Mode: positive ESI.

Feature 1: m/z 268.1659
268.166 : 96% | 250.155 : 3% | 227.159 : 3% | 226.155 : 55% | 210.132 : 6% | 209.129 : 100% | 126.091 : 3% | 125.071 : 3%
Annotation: Likely formula C13H21N3O3 ([M+H]+, ion C13H22N3O3+). Likely class: Carboxylic acids and derivatives. Estimated probability 0.94. Observed at 71 s.
Possible structures for C13H21N3O3 [M+H]+ (probability): CC(=O)NCCCCC1NC(=O)C2CCCN2C1=O (in silico) 21%; other 79%
Fragment ions: 209.129 = C11H17N2O2+ loss of C2H5NO; 226.155 = C11H20N3O2+ loss of C2H2O; 268.166 = C13H22N3O3+ precursor

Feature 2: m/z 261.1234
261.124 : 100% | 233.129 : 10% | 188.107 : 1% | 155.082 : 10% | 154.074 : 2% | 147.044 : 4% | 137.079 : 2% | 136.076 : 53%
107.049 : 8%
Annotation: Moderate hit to cyclo(tyrosyl-prolyl), O=C1NC(Cc2ccc(O)cc2)C(=O)N2CCCC12; C14H16N2O3 as [M+H]+. The formula is firmer than the structure. Class: Organic acids and derivatives / Carboxylic acids and derivatives. Observed at 92 s.
Fragment ions: 107.049 = C7H7O+; 136.076 = C8H10NO+; 147.044 = C9H7O2+; 155.082 = C7H11N2O2+; 188.107 = C12H14NO+ loss of C2H3NO2; 233.129 = C13H17N2O2+ loss of CO; 261.124 = C14H17N2O3+ precursor

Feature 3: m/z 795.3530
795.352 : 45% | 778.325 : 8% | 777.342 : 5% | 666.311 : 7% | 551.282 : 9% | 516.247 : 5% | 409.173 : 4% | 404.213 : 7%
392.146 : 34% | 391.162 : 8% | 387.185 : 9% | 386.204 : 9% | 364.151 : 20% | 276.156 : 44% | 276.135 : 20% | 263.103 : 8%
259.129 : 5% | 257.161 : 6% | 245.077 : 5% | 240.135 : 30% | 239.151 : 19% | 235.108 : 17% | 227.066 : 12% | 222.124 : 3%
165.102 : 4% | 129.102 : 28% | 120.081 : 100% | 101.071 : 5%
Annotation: Likely formula C34H50N8O14 ([M+H]+, ion C34H51N8O14+). Estimated probability 0.99. Observed at 103 s.
Fragment ions: 101.071 = C4H9N2O+; 120.081 = C8H10N+; 165.102 = C9H13N2O+; 235.108 = C12H15N2O3+; 239.151 = C11H19N4O2+; 240.135 = C11H18N3O3+; 257.161 = C11H21N4O3+; 276.135 = C14H18N3O3+; 777.342 = C34H49N8O13+ loss of H2O; 778.325 = C34H48N7O14+ loss of NH3; 795.352 = C34H51N8O14+ precursor

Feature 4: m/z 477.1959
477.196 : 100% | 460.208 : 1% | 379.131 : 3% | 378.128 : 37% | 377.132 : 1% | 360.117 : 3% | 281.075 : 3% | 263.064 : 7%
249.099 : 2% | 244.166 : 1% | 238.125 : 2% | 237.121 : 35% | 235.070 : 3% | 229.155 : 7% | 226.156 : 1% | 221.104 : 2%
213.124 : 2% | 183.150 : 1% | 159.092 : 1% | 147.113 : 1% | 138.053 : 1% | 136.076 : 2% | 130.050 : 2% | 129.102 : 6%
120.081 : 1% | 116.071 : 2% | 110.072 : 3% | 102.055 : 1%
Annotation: Likely formula C20H30N4O8 ([M+Na]+, ion C20H30N4NaO8+). Estimated probability 0.98. Observed at 108 s.
Possible structures for C20H30N4O8 [M+Na]+ (probability): CC(C)C(NC(=O)C1CCCN1C(=O)C(CCC(=O)O)NC(=O)C1CCC(=O)N1)C(=O)O (in silico) 17%; other 83%
Fragment ions: 102.055 = C4H8NO2+; 110.072 = C5H8N3+; 116.071 = C5H10NO2+; 130.050 = C5H8NO3+; 136.076 = C8H10NO+; 138.053 = C5H9NNaO2+; 213.124 = C10H17N2O3+; 235.070 = C9H12N2NaO4+; 237.121 = C10H18N2NaO3+; 263.064 = C10H12N2NaO5+; 281.075 = C10H14N2NaO6+; 477.196 = C20H30N4NaO8+ precursor

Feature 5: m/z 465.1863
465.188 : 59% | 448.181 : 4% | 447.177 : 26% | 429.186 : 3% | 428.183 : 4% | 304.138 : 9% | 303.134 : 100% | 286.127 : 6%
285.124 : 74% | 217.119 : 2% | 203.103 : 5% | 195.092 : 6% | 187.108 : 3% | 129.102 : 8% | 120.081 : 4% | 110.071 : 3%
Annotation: Likely formula C22H28N2O9 ([M+H]+, ion C22H29N2O9+). Likely class: Harmala alkaloids. Estimated probability 0.98. Observed at 109 s.
Fragment ions: 195.092 = C13H11N2+; 203.103 = C8H15N2O4+; 285.124 = C16H17N2O3+; 303.134 = C16H19N2O4+; 447.177 = C22H27N2O8+ loss of H2O; 465.188 = C22H29N2O9+ precursor

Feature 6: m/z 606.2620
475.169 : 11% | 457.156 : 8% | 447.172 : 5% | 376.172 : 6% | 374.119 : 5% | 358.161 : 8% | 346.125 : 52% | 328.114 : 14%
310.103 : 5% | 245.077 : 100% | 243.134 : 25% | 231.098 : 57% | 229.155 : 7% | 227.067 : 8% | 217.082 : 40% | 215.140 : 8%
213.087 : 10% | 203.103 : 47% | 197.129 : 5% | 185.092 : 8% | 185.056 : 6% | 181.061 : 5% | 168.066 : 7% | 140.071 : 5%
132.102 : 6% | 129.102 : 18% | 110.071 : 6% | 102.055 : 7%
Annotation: Likely formula C24H39N5O13 ([M+H]+, ion C24H40N5O13+). Estimated probability 0.97. Observed at 109 s.
Possible structures for C24H39N5O13 [M+H]+ (probability): CCC(C)C(NC(=O)C(CCC(=O)O)NC(=O)C(CC(=O)O)NC(=O)C(CCC(=O)O)NC(=O)C(N)C(C)O)C(=O)O (in silico) 6%; CC(C)CC(NC(=O)C(CCC(=O)O)NC(=O)C(CC(=O)O)NC(=O)C(CCC(=O)O)NC(=O)C(N)C(C)O)C(=O)O (in silico) 4%; other 90%
Fragment ions: 102.055 = C4H8NO2+; 110.071 = C5H8N3+; 132.102 = C6H14NO2+; 140.071 = C7H10NO2+; 168.066 = C8H10NO3+; 181.061 = C8H9N2O3+; 185.056 = C7H9N2O4+; 185.092 = C8H13N2O3+; 197.129 = C10H17N2O2+; 203.103 = C8H15N2O4+; 213.087 = C9H13N2O4+; 215.140 = C10H19N2O3+; 217.082 = C8H13N2O5+; 227.067 = C9H11N2O5+; 229.155 = C11H21N2O3+; 231.098 = C9H15N2O5+; 243.134 = C11H19N2O4+; 245.077 = C9H13N2O6+; 310.103 = C13H16N3O6+; 328.114 = C13H18N3O7+; 346.125 = C13H20N3O8+; 358.161 = C15H24N3O7+; 374.119 = C14H20N3O9+; 376.172 = C15H26N3O8+; 447.172 = C17H27N4O10+; 457.156 = C18H25N4O10+

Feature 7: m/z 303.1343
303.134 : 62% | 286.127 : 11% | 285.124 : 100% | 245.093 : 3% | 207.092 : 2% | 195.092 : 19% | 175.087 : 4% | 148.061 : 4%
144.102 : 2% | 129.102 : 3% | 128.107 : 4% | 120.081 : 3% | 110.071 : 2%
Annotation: Ion formula C16H19N2O4+; adduct and structure open. Estimated probability 0.99. Observed at 109 s.
Fragment ions: 148.061 = C5H10NO4+; 195.092 = C13H11N2+; 285.124 = C16H17N2O3+ loss of H2O; 303.134 = C16H19N2O4+ precursor

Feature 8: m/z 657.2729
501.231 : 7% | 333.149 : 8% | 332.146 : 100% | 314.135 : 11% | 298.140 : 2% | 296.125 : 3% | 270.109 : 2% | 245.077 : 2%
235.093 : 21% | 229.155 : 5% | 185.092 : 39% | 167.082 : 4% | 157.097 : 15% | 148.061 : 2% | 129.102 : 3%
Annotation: Likely formula C27H40N6O13 ([M+H]+, ion C27H41N6O13+). Likely class: Peptidomimetics. Estimated probability 0.95. Observed at 114 s.
Possible structures for C27H40N6O13 [M+H]+ (probability): CC(C)C(NC(=O)C(CC(=O)O)NC(=O)C1CCC(=O)N1)C(=O)N1CCCC1C(=O)NC(CO)C(=O)NC(CCC(=O)O)C(=O)O (in silico) 22%; other 78%
Fragment ions: 157.097 = C7H13N2O2+; 167.082 = C8H11N2O2+; 185.092 = C8H13N2O3+; 229.155 = C11H21N2O3+; 314.135 = C13H20N3O6+; 332.146 = C13H22N3O7+

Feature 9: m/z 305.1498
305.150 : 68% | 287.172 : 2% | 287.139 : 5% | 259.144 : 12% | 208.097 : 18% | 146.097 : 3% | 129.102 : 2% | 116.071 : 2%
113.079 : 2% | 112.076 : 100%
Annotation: Likely formula C16H20N2O4 ([M+H]+, ion C16H21N2O4+). Likely class: Carboxylic acids and derivatives. Estimated probability 0.96. Observed at 122 s.
Possible structures for C16H20N2O4 [M+H]+ (probability): CC(=O)N1CCCC1C(=O)NC(Cc1ccccc1)C(=O)O 23%; CC(=O)NC(Cc1ccccc1)C(=O)N1CCCC1C(=O)O 4%; other 73%
Fragment ions: 112.076 = C6H10NO+; 208.097 = C11H14NO3+ loss of C5H7NO; 259.144 = C15H19N2O2+ loss of CH2O2; 287.139 = C16H19N2O3+ loss of H2O; 305.150 = C16H21N2O4+ precursor

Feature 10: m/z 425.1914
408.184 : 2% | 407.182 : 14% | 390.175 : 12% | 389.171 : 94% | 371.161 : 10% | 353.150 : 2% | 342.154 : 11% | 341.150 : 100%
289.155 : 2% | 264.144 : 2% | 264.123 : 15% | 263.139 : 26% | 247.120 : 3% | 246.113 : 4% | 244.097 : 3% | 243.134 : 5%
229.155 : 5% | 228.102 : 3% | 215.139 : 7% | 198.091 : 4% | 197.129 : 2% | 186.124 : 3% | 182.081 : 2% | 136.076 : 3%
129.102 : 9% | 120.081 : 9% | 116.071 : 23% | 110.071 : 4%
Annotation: Likely formula C20H28N2O8 ([M+H]+, ion C20H29N2O8+). Likely class: Carboxylic acids and derivatives. Estimated probability 0.97. Observed at 127 s.
Possible structures for C20H28N2O8 [M+H]+ (probability): O=C(CNC(Cc1ccccc1)C(=O)N1CCCC1C(=O)O)C(O)C(O)C(O)CO (in silico) 16%; O=C(O)C1CCCN1C(=O)C(Cc1ccccc1)NCC1(O)OC(CO)C(O)C1O (in silico) 3%; other 81%
Fragment ions: 116.071 = C5H10NO2+; 120.081 = C8H10N+; 215.139 = C10H19N2O3+; 229.155 = C11H21N2O3+; 243.134 = C11H19N2O4+; 263.139 = C14H19N2O3+; 264.123 = C14H18NO4+; 341.150 = C19H21N2O4+ loss of CH8O4; 371.161 = C20H23N2O5+ loss of 3 H2O; 389.171 = C20H25N2O6+ loss of 2 H2O; 407.182 = C20H27N2O7+ loss of H2O

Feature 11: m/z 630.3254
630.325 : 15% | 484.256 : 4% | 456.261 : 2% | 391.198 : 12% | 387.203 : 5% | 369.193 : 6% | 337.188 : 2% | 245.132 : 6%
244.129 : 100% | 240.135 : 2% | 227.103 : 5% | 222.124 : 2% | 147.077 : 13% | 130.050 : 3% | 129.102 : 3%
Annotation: Likely formula C30H43N7O8 ([M+H]+, ion C30H44N7O8+). Likely class: Polypeptides. Estimated probability 0.95. Observed at 128 s.
Possible structures for C30H43N7O8 [M+H]+ (probability): NCCCCC(NC(=O)C1CCC(=O)N1)C(=O)NC(Cc1ccccc1)C(=O)N1CCCC1C(=O)NC(CCC(N)=O)C(=O)O (in silico) 23%; other 77%
Fragment ions: 147.077 = C5H11N2O3+; 391.198 = C19H27N4O5+; 630.325 = C30H44N7O8+ precursor

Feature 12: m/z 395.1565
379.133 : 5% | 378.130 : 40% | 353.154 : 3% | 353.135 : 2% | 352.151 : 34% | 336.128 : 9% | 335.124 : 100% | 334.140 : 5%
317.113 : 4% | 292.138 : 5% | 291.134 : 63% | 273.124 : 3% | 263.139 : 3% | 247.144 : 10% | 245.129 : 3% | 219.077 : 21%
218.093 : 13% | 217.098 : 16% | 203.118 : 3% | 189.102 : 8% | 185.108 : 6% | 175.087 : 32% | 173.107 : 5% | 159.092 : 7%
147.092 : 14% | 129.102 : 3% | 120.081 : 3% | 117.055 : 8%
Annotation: Likely formula C17H22N4O7 ([M+H]+, ion C17H23N4O7+). Estimated probability 0.93. Observed at 130 s.
Possible structures for C17H22N4O7 [M+H]+ (probability): Cc1cc2nc(C(=O)NC(N)=O)c(=O)n(CC(O)C(O)C(O)CO)c2cc1C (in silico) 11%; other 89%
Fragment ions: 117.055 = C5H9O3+; 147.092 = C9H11N2+; 159.092 = C10H11N2+; 173.107 = C11H13N2+; 175.087 = C10H11N2O+; 185.108 = C12H13N2+; 189.102 = C11H13N2O+; 217.098 = C12H13N2O2+; 218.093 = C11H12N3O2+; 219.077 = C11H11N2O3+; 247.144 = C14H19N2O2+; 291.134 = C15H19N2O4+; 317.113 = C16H17N2O5+ loss of CH6N2O2; 334.140 = C16H20N3O5+ loss of CH3NO2; 335.124 = C16H19N2O6+ loss of CH4N2O; 352.151 = C16H22N3O6+ loss of HNCO; 378.130 = C17H20N3O7+ loss of NH3

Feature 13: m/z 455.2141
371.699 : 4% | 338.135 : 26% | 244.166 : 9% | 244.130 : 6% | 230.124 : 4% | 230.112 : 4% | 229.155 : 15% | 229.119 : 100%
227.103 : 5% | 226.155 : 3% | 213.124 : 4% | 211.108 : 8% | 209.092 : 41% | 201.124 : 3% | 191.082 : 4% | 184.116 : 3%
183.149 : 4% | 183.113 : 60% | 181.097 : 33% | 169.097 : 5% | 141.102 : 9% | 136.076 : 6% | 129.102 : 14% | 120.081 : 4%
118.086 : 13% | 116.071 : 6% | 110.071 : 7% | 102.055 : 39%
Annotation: Ion formula C20H31N4O8+; adduct and structure open. Estimated probability 0.93. Observed at 134 s.
Fragment ions: 102.055 = C4H8NO2+; 110.071 = C5H8N3+; 116.071 = C5H10NO2+; 118.086 = C5H12NO2+; 136.076 = C8H10NO+; 141.102 = C7H13N2O+; 169.097 = C8H13N2O2+; 181.097 = C9H13N2O2+; 183.113 = C9H15N2O2+; 191.082 = C10H11N2O2+; 209.092 = C10H13N2O3+; 211.108 = C10H15N2O3+; 227.103 = C10H15N2O4+; 229.119 = C10H17N2O4+; 229.155 = C11H21N2O3+; 244.130 = C10H18N3O4+; 244.166 = C11H22N3O3+; 338.135 = C15H20N3O6+

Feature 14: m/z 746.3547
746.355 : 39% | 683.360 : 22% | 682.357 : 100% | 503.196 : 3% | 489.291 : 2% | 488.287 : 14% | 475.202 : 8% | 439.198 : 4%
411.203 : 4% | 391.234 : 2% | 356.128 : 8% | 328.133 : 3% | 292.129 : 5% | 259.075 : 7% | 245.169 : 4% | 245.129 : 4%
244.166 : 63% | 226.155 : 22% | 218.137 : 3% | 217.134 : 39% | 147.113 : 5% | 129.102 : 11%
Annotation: Likely formula C35H51N7O9S ([M+H]+, ion C35H52N7O9S+). Likely class: Polypeptides. Estimated probability 0.96. Observed at 138 s.
Possible structures for C35H51N7O9S [M+H]+ (probability): CS(=O)CCC(NC(=O)C1CCC(=O)N1)C(=O)N1CCCC1C(=O)NC(Cc1ccccc1)C(=O)N1CCCC1C(=O)NC(CCCCN)C(=O)O (in silico) 20%; other 80%
Fragment ions: 147.113 = C6H15N2O2+; 217.134 = C13H17N2O+; 226.155 = C11H20N3O2+; 244.166 = C11H22N3O3+; 245.129 = C14H17N2O2+; 746.355 = C35H52N7O9S+ precursor

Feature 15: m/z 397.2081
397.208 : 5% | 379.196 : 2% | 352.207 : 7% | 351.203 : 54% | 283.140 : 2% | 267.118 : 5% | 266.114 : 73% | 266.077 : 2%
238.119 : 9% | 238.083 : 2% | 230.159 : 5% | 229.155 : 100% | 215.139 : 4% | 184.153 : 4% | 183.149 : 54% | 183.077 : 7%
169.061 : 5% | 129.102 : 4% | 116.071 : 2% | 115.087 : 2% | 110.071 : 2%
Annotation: Likely formula C18H28N4O6 ([M+H]+, ion C18H29N4O6+). Likely class: Polypeptides. Estimated probability 0.96. Observed at 138 s.
Possible structures for C18H28N4O6 [M+H]+ (probability): CCC(C)C(NC(=O)C1CCCN1C(=O)CNC(=O)C1CCC(=O)N1)C(=O)O (in silico) 18%; CC(C)CC(NC(=O)C1CCCN1C(=O)CNC(=O)C1CCC(=O)N1)C(=O)O (in silico) 5%; other 77%
Fragment ions: 169.061 = C7H9N2O3+; 183.077 = C8H11N2O3+; 183.149 = C10H19N2O+; 215.139 = C10H19N2O3+; 229.155 = C11H21N2O3+; 238.119 = C11H16N3O3+; 266.114 = C12H16N3O4+; 351.203 = C17H27N4O4+ loss of CH2O2; 397.208 = C18H29N4O6+ precursor

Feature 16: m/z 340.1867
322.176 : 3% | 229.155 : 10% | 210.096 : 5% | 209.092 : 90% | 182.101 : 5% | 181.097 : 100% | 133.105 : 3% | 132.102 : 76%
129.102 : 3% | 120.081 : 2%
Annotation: Likely formula C16H25N3O5 ([M+H]+, ion C16H26N3O5+). Estimated probability 0.93. Observed at 139 s.
Possible structures for C16H25N3O5 [M+H]+ (probability): CCC(C)C(NC(=O)C1CCCN1C(=O)C1CCC(=O)N1)C(=O)O (in silico) 7%; CC(C)CC(NC(=O)C1CCCN1C(=O)C1CCC(=O)N1)C(=O)O (in silico) 4%; other 89%
Fragment ions: 132.102 = C6H14NO2+; 181.097 = C9H13N2O2+; 209.092 = C10H13N2O3+; 229.155 = C11H21N2O3+

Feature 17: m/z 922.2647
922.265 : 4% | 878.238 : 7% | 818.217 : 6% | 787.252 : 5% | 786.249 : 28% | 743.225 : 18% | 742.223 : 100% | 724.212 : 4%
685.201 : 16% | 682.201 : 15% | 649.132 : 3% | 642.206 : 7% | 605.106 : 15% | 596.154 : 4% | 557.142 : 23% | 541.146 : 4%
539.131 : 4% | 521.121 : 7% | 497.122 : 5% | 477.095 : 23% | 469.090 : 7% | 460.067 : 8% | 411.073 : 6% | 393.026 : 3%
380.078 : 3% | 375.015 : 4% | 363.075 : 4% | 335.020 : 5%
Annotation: No confident match or formula. Observed at 141 s.

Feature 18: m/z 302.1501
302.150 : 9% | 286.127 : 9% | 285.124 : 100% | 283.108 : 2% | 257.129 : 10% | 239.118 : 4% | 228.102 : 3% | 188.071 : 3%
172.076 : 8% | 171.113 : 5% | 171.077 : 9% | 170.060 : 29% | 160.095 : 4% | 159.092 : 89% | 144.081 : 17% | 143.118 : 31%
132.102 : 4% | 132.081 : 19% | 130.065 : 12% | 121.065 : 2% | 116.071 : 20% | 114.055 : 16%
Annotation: Level 3: C16H19N3O3 | [M+H]+ | trp-pro or isomer | NC(Cc1c[nH]c2ccccc12)C(=O)N1CCCC1C(=O)O. Observed at 141 s.
Fragment ions: 132.081 = C9H10N+; 144.081 = C10H10N+; 159.092 = C10H11N2+; 170.060 = C11H8NO+; 257.129 = C15H17N2O2+ loss of CH3NO; 285.124 = C16H17N2O3+ loss of NH3; 302.150 = C16H20N3O3+ precursor

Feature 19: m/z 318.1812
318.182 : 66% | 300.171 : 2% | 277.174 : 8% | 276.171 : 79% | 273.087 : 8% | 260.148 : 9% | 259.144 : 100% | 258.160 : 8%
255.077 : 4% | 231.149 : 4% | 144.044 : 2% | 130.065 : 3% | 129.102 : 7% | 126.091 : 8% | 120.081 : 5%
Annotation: Likely formula C17H23N3O3 ([M+H]+, ion C17H24N3O3+). Likely class: Carboxylic acids and derivatives. Estimated probability 0.98. Observed at 143 s.
Possible structures for C17H23N3O3 [M+H]+ (probability): CC(=O)NCCCCC1NC(=O)C(Cc2ccccc2)NC1=O (in silico) 17%; other 83%
Fragment ions: 120.081 = C8H10N+; 126.091 = C7H12NO+; 258.160 = C15H20N3O+ loss of C2H4O2; 259.144 = C15H19N2O2+ loss of C2H5NO; 276.171 = C15H22N3O2+ loss of C2H2O; 318.182 = C17H24N3O3+ precursor

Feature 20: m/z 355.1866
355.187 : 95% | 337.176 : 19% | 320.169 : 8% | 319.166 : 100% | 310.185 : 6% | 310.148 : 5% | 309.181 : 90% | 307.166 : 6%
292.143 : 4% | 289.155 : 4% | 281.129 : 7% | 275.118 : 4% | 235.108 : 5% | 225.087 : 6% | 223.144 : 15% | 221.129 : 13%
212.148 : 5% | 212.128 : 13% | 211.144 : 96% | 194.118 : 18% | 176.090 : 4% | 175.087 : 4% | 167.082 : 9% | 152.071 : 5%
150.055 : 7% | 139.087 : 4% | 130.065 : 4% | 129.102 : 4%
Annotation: Likely formula C17H26N2O6 ([M+H]+, ion C17H27N2O6+). Estimated probability 0.82. Observed at 145 s.
Possible structures for C17H26N2O6 [M+H]+ (probability): CC(C)CC1C(=O)N2CCCC2C2(O)OC(C(=O)O)(C(C)C)C(=O)N12 43%; CC(C)(CO)C(O)C(=O)NCCC(=O)NCCc1ccc(O)c(O)c1 3%; other 54%
Fragment ions: 139.087 = C7H11N2O+; 150.055 = C8H8NO2+; 152.071 = C8H10NO2+; 167.082 = C8H11N2O2+; 175.087 = C10H11N2O+; 194.118 = C11H16NO2+; 211.144 = C11H19N2O2+; 212.128 = C11H18NO3+; 221.129 = C12H17N2O2+; 223.144 = C12H19N2O2+; 225.087 = C10H13N2O4+; 235.108 = C12H15N2O3+; 307.166 = C16H23N2O4+ loss of CH4O2; 309.181 = C16H25N2O4+ loss of CH2O2; 319.166 = C17H23N2O4+ loss of 2 H2O; 337.176 = C17H25N2O5+ loss of H2O; 355.187 = C17H27N2O6+ precursor

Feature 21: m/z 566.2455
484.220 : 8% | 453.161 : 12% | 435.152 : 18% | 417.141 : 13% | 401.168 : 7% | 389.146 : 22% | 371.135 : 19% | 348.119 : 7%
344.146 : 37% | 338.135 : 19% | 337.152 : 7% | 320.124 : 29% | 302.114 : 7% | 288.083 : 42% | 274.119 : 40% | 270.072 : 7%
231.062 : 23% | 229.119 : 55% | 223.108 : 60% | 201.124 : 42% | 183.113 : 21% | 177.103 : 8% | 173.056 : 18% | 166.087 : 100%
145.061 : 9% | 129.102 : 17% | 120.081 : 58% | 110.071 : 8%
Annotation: Likely formula C25H35N5O10 ([M+H]+, ion C25H36N5O10+). Likely class: Polypeptides. Estimated probability 1.00. Observed at 146 s.
Fragment ions: 110.071 = C5H8N3+; 120.081 = C8H10N+; 145.061 = C5H9N2O3+; 166.087 = C9H12NO2+; 173.056 = C6H9N2O4+; 177.103 = C10H13N2O+; 183.113 = C9H15N2O2+; 201.124 = C9H17N2O3+; 223.108 = C11H15N2O3+; 229.119 = C10H17N2O4+; 231.062 = C8H11N2O6+; 270.072 = C10H12N3O6+; 274.119 = C14H16N3O3+; 288.083 = C10H14N3O7+; 302.114 = C15H16N3O4+; 320.124 = C15H18N3O5+; 337.152 = C15H21N4O5+; 338.135 = C15H20N3O6+; 344.146 = C14H22N3O7+; 348.119 = C16H18N3O6+; 417.141 = C19H21N4O7+; 435.152 = C19H23N4O8+; 453.161 = C19H25N4O9+

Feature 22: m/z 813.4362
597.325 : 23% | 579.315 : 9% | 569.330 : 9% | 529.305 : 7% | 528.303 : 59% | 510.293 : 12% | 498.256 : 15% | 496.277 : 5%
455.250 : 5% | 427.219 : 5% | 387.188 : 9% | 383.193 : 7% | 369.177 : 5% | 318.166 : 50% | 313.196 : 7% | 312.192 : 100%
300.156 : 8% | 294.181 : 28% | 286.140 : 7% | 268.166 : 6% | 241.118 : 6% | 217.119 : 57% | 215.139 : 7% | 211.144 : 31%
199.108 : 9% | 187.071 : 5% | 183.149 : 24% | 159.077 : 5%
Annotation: Likely formula C36H60N8O13 ([M+H]+, ion C36H61N8O13+). Estimated probability 0.93. Observed at 150 s.
Fragment ions: 159.077 = C6H11N2O3+; 183.149 = C10H19N2O+; 187.071 = C7H11N2O4+; 199.108 = C9H15N2O3+; 211.144 = C11H19N2O2+; 215.139 = C10H19N2O3+; 268.166 = C13H22N3O3+; 294.181 = C15H24N3O3+

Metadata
Species: Streptomyces sp.
MS platform: Q Exactive
Study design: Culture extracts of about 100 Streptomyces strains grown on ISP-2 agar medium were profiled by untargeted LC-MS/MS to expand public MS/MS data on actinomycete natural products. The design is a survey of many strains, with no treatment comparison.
Run details: method: C18 reversed phase, positive mode DDA, Q Exactive; extract: methanol; medium: ISP-2 agar; material: culture extract; time: 14 days
Study: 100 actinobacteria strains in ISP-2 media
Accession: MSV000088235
